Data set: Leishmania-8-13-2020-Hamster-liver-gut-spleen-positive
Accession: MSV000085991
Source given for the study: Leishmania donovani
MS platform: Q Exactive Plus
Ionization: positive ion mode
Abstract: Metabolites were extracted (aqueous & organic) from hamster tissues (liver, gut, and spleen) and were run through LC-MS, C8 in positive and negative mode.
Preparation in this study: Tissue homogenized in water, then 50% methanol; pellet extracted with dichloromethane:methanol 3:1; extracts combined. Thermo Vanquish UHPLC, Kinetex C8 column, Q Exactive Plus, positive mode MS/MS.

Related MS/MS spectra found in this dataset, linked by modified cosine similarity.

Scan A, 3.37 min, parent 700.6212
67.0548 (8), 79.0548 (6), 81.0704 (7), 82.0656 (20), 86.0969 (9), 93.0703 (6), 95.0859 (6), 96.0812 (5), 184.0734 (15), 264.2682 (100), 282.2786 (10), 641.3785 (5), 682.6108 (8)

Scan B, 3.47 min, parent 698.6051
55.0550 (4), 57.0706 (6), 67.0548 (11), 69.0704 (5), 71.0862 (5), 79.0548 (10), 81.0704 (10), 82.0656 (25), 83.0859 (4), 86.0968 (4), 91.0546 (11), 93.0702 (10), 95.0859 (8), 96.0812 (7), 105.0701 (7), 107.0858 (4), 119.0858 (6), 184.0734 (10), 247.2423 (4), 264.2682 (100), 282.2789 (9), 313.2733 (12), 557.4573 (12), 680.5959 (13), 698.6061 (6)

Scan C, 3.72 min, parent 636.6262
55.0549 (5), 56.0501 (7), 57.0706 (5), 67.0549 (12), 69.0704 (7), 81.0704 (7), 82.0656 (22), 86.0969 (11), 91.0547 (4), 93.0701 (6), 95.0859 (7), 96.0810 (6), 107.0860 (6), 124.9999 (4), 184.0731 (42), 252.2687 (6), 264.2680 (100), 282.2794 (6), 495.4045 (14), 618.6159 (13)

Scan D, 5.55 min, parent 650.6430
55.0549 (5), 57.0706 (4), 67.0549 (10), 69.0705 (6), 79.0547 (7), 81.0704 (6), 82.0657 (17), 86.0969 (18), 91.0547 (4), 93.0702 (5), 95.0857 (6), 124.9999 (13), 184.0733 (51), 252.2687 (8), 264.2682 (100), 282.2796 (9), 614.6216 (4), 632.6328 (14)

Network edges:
C to D: +14.0168, +CH2
C to A: +63.9951, +C4O
B to A: +2.0161, +H2

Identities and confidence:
D: [M+H]+ of Cer 18:1;O2/24:0, C42H83NO3 (rule-based lipid annotation).
C: Lipid: Cer 18:1;O2/23:0 (C41H81NO3, [M+H]+).
A: Formula C45H81NO4 ([M+H]+), rings plus double bonds: 6. No structure assigned.
B: Formula only (level 4): C45H79NO4, [M+H]+.
